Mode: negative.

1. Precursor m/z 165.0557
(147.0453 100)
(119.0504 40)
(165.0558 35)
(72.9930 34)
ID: Composition C9H9O3-; not identified further.
Fragment ions: 165.0558 = precursor; 147.0453 = C9H7O2- (loss of H2O); 119.0504 = C8H7O- (loss of CH2O2); 72.9930 = C2HO3- (loss of C7H8)

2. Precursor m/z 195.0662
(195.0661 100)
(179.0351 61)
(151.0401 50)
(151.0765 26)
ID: Likely formula C10H12O4 ([M-H]-, ion C10H11O4-).
Fragment ions: 195.0661 = precursor; 179.0351 = C9H7O4- (loss of CH4); 151.0765 = C9H11O2- (loss of CO2); 151.0401 = C8H7O3- (loss of C2H4O)
Structure candidates for C10H12O4 [M-H]-, most likely first: CC(=O)c1c(O)c(C)c(O)c(C)c1O, p=19%; none of these, p=81%

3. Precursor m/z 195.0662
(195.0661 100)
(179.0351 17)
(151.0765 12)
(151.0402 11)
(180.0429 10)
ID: Likely formula C10H12O4 ([M-H]-, ion C10H11O4-).
Fragment ions: 195.0661 = precursor; 180.0429 = C9H8O4-•; 179.0351 = C9H7O4- (loss of CH4); 151.0765 = C9H11O2- (loss of CO2); 151.0402 = C8H7O3- (loss of C2H4O)

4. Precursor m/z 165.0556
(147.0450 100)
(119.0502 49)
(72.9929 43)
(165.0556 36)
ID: Composition C9H9O3-; not identified further.
Fragment ions: 165.0556 = precursor; 147.0450 = C9H7O2- (loss of H2O); 119.0502 = C8H7O- (loss of CH2O2); 72.9929 = C2HO3- (loss of C7H8)

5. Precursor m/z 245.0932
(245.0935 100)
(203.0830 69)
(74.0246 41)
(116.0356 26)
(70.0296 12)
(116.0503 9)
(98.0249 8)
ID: [M-H]- of N-Acetyltryptophan (C13H14N2O3); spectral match. CC(O)=NC(Cc1c[nH]c2ccccc12)C(=O)O. (Organic acids and derivatives / Carboxylic acids and derivatives). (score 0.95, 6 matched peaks).
Fragment ions: 245.0935 = precursor; 203.0830 = C11H11N2O2- (loss of C2H2O); 116.0503 = C8H6N- (loss of C5H7NO3); 116.0356 = C4H6NO3- (loss of C9H7N); 98.0249 = C4H4NO2- (loss of C9H9NO); 74.0246 = C2H4NO2- glycinate; 70.0296 = C3H4NO- (loss of C10H9NO2)

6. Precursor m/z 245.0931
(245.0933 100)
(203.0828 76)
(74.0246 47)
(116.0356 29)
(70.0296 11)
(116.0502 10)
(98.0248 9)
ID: [M-H]- of N-Acetyltryptophan (C13H14N2O3); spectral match. c1cccc2[nH]cc(CC(N=C(C)O)C(=O)O)c12. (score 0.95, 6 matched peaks).
Fragment ions: 245.0933 = precursor; 203.0828 = C11H11N2O2- (loss of C2H2O); 116.0502 = C8H6N- (loss of C5H7NO3); 116.0356 = C4H6NO3- (loss of C9H7N); 98.0248 = C4H4NO2- (loss of C9H9NO); 74.0246 = C2H4NO2- glycinate; 70.0296 = C3H4NO- (loss of C10H9NO2)

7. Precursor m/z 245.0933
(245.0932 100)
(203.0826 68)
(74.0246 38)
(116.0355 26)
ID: Best structure, with high confidence: N-Acetyltryptophan, CC(=O)NC(Cc1c[nH]c2ccccc12)C(=O)O (C13H14N2O3, [M-H]-). Likely class: Carboxylic acids and derivatives.
Fragment ions: 245.0932 = precursor; 203.0826 = C11H11N2O2- (loss of C2H2O); 116.0355 = C4H6NO3- (loss of C9H7N); 74.0246 = C2H4NO2- glycinate
Structure candidates for C13H14N2O3 [M-H]-, most likely first: N-Acetyltryptophan, CC(=O)NC(Cc1c[nH]c2ccccc12)C(=O)O, p=100%; none of these, p=0%

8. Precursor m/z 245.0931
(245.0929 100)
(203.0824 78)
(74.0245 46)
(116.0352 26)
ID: Best structure, with high confidence: N-Acetyltryptophan, CC(=O)NC(Cc1c[nH]c2ccccc12)C(=O)O (C13H14N2O3, [M-H]-). Likely class: Carboxylic acids and derivatives.
Fragment ions: 245.0929 = precursor; 203.0824 = C11H11N2O2- (loss of C2H2O); 116.0352 = C4H6NO3- (loss of C9H7N); 74.0245 = C2H4NO2- glycinate
Structure candidates for C13H14N2O3 [M-H]-, most likely first: N-Acetyltryptophan, CC(=O)NC(Cc1c[nH]c2ccccc12)C(=O)O, p=100%; none of these, p=0%

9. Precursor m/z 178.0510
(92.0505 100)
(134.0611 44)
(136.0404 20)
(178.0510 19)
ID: Likely formula C9H9NO3 ([M-H]-, ion C9H8NO3-).
Fragment ions: 178.0510 = precursor; 136.0404 = C7H6NO2- (loss of C2H2O); 134.0611 = C8H8NO- (loss of CO2); 92.0505 = C6H6N- (loss of C3H2O3)
Structure candidates for C9H9NO3 [M-H]-, most likely first: N-Acetylanthranilic acid, CC(=O)Nc1ccccc1C(=O)O, p=46%; 4-Acetamidobenzoic acid, CC(=O)Nc1ccc(C(=O)O)cc1, p=19%; none of these, p=35%

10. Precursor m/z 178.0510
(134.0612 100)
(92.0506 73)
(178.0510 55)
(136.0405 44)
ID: Likely formula C9H9NO3 ([M-H]-, ion C9H8NO3-).
Fragment ions: 178.0510 = precursor; 136.0405 = C7H6NO2- (loss of C2H2O); 134.0612 = C8H8NO- (loss of CO2); 92.0506 = C6H6N- (loss of C3H2O3)
Structure candidates for C9H9NO3 [M-H]-, most likely first: N-Acetylanthranilic acid, CC(=O)Nc1ccccc1C(=O)O, p=46%; 4-Acetamidobenzoic acid, CC(=O)Nc1ccc(C(=O)O)cc1, p=19%; none of these, p=35%

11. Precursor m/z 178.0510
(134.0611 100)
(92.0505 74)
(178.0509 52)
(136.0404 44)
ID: Likely formula C9H9NO3 ([M-H]-, ion C9H8NO3-).
Fragment ions: 178.0509 = precursor; 136.0404 = C7H6NO2- (loss of C2H2O); 134.0611 = C8H8NO- (loss of CO2); 92.0505 = C6H6N- (loss of C3H2O3)
Structure candidates for C9H9NO3 [M-H]-, most likely first: N-Acetylanthranilic acid, CC(=O)Nc1ccccc1C(=O)O, p=46%; 4-Acetamidobenzoic acid, CC(=O)Nc1ccc(C(=O)O)cc1, p=19%; none of these, p=35%

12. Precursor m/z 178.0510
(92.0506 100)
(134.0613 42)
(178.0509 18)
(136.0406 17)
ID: Likely formula C9H9NO3 ([M-H]-, ion C9H8NO3-).
Fragment ions: 178.0509 = precursor; 136.0406 = C7H6NO2- (loss of C2H2O); 134.0613 = C8H8NO- (loss of CO2); 92.0506 = C6H6N- (loss of C3H2O3)
Structure candidates for C9H9NO3 [M-H]-, most likely first: N-Acetylanthranilic acid, CC(=O)Nc1ccccc1C(=O)O, p=46%; 4-Acetamidobenzoic acid, CC(=O)Nc1ccc(C(=O)O)cc1, p=19%; none of these, p=35%

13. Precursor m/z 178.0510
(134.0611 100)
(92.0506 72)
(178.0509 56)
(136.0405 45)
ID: Likely formula C9H9NO3 ([M-H]-, ion C9H8NO3-).
Fragment ions: 178.0509 = precursor; 136.0405 = C7H6NO2- (loss of C2H2O); 134.0611 = C8H8NO- (loss of CO2); 92.0506 = C6H6N- (loss of C3H2O3)
Structure candidates for C9H9NO3 [M-H]-, most likely first: N-Acetylanthranilic acid, CC(=O)Nc1ccccc1C(=O)O, p=46%; 4-Acetamidobenzoic acid, CC(=O)Nc1ccc(C(=O)O)cc1, p=19%; none of these, p=35%

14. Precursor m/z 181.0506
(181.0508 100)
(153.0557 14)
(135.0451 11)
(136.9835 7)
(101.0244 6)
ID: Composition C9H9O4-; not identified further.
Fragment ions: 181.0508 = precursor; 153.0557 = C8H9O3- (loss of CO); 135.0451 = C8H7O2- (loss of CH2O2); 101.0244 = C4H5O3- (loss of C5H4O)

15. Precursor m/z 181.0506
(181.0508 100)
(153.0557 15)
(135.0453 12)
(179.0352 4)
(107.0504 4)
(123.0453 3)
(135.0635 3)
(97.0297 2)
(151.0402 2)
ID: Composition C9H9O4-; not identified further. Likely class: Organooxygen compounds.
Fragment ions: 181.0508 = precursor; 153.0557 = C8H9O3- (loss of CO); 151.0402 = C8H7O3- (loss of CH2O); 135.0453 = C8H7O2- (loss of CH2O2); 123.0453 = C7H7O2- (loss of C2H2O2); 107.0504 = C7H7O- (loss of C2H2O3); 97.0297 = C5H5O2- (loss of C4H4O2)

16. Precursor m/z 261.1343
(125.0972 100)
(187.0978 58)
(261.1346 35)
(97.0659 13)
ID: Composition C12H21O6-; not identified further. Likely class: Hydroxy acids and derivatives.
Fragment ions: 261.1346 = precursor; 187.0978 = C9H15O4- (loss of C3H6O2); 125.0972 = C8H13O- (loss of C4H8O5); 97.0659 = C6H9O- (loss of C6H12O5)

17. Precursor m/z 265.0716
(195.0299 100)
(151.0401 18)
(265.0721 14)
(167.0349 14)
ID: Likely formula C13H14O6 ([M-H]-, ion C13H13O6-).
Fragment ions: 265.0721 = precursor; 195.0299 = C9H7O5- (loss of C4H6O); 167.0349 = C8H7O4- (loss of C5H6O2); 151.0401 = C8H7O3- (loss of C5H6O3)

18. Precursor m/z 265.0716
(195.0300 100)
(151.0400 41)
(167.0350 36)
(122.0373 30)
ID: Likely formula C13H14O6 ([M-H]-, ion C13H13O6-).
Fragment ions: 195.0300 = C9H7O5- (loss of C4H6O); 167.0350 = C8H7O4- (loss of C5H6O2); 151.0400 = C8H7O3- (loss of C5H6O3); 122.0373 = C7H6O2-•

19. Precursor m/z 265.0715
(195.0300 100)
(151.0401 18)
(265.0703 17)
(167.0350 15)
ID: Likely formula C13H14O6 ([M-H]-, ion C13H13O6-).
Fragment ions: 265.0703 = precursor; 195.0300 = C9H7O5- (loss of C4H6O); 167.0350 = C8H7O4- (loss of C5H6O2); 151.0401 = C8H7O3- (loss of C5H6O3)

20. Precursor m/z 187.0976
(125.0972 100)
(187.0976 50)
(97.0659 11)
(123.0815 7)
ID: Best structure, with high confidence: Azelaic acid, O=C(O)CCCCCCCC(=O)O (C9H16O4, [M-H]-). Likely class: Fatty Acyls.
Fragment ions: 187.0976 = precursor; 125.0972 = C8H13O- (loss of CH2O3); 123.0815 = C8H11O- (loss of CH2O2 + H2O); 97.0659 = C6H9O- (loss of C3H6O3)
Structure candidates for C9H16O4 [M-H]-, most likely first: Azelaic acid, O=C(O)CCCCCCCC(=O)O, p=91%; none of these, p=9%

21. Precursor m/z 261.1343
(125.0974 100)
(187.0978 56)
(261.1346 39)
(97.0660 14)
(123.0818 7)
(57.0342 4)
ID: Composition C12H21O6-; not identified further.
Fragment ions: 261.1346 = precursor; 187.0978 = C9H15O4- (loss of C3H6O2); 125.0974 = C8H13O- (loss of C4H8O5); 123.0818 = C8H11O- (loss of C4H10O5); 97.0660 = C6H9O- (loss of C6H12O5)

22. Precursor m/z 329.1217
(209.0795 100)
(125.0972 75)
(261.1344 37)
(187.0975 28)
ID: Composition C13H22NaO8-; not identified further. Likely class: Hydroxy acids and derivatives. This ion alone may not settle the call.
Fragment ions: 261.1344 = C12H21O6- (loss of CHNaO2); 209.0795 = C9H14NaO4- (loss of C4H8O4); 187.0975 = C9H15O4- (loss of C4H7NaO4); 125.0972 = C8H13O-

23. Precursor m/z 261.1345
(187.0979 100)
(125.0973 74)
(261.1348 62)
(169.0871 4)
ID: Composition C12H21O6-; not identified further. Likely class: Hydroxy acids and derivatives.
Fragment ions: 261.1348 = precursor; 187.0979 = C9H15O4- (loss of C3H6O2); 169.0871 = C9H13O3- (loss of C3H8O3); 125.0973 = C8H13O- (loss of C4H8O5)

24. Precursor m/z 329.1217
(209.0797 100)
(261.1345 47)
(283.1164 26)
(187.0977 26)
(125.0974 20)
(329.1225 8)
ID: Composition C13H22NaO8-; not identified further. Likely class: Hydroxy acids and derivatives. This ion alone may not settle the call.
Fragment ions: 329.1225 = precursor; 283.1164 = C12H20NaO6- (loss of CH2O2); 261.1345 = C12H21O6- (loss of CHNaO2); 209.0797 = C9H14NaO4- (loss of C4H8O4); 187.0977 = C9H15O4- (loss of C4H7NaO4); 125.0974 = C8H13O-

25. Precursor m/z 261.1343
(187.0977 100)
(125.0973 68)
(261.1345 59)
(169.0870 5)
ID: Composition C12H21O6-; not identified further. Likely class: Hydroxy acids and derivatives.
Fragment ions: 261.1345 = precursor; 187.0977 = C9H15O4- (loss of C3H6O2); 169.0870 = C9H13O3- (loss of C3H8O3); 125.0973 = C8H13O- (loss of C4H8O5)

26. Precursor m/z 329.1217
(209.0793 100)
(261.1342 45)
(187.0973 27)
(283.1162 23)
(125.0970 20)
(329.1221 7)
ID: Composition C13H22NaO8-; not identified further. This ion alone may not settle the call.
Fragment ions: 329.1221 = precursor; 283.1162 = C12H20NaO6- (loss of CH2O2); 261.1342 = C12H21O6- (loss of CHNaO2); 209.0793 = C9H14NaO4- (loss of C4H8O4); 187.0973 = C9H15O4- (loss of C4H7NaO4); 125.0970 = C8H13O-

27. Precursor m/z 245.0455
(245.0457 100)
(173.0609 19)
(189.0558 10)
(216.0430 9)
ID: Likely formula C13H10O5 ([M-H]-, ion C13H9O5-).
Fragment ions: 245.0457 = precursor; 216.0430 = C12H8O4-•; 189.0558 = C11H9O3- (loss of C2O2); 173.0609 = C11H9O2- (loss of C2O3)
Structure candidates for C13H10O5 [M-H]-, most likely first: Cc1cc(O)cc(O)c1C1=CC(=O)C(=O)C=C1O, p=7%; 2-(8-hydroxy-3-methyl-1,4-dioxonaphthalen-2-yl)acetic acid, CC1=C(CC(=O)O)C(=O)c2c(O)cccc2C1=O, p=3%; 5-hydroxy-4,7-dimethyl-2-oxochromene-6,8-dicarbaldehyde, Cc1c(C=O)c(O)c2c(C)cc(=O)oc2c1C=O, p=3%; none of these, p=87%

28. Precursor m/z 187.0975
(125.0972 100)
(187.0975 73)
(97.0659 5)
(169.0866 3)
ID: Putatively Azelaic acid (C9H16O4, [M-H]-): O=C(O)CCCCCCCC(=O)O Shorthand FA 9:1;O2. Belongs to Fatty Acyls.
Fragment ions: 187.0975 = precursor; 169.0866 = C9H13O3- (loss of H2O); 125.0972 = C8H13O- (loss of CH2O3); 97.0659 = C6H9O- (loss of C3H6O3)

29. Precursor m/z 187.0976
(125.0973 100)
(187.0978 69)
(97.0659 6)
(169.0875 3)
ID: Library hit: Azelaic acid; C9H16O4; [M-H]-; O=C(O)CCCCCCCC(=O)O. Shorthand FA 9:1;O2.
Fragment ions: 187.0978 = precursor; 169.0875 = C9H13O3- (loss of H2O); 125.0973 = C8H13O- (loss of CH2O3); 97.0659 = C6H9O- (loss of C3H6O3)
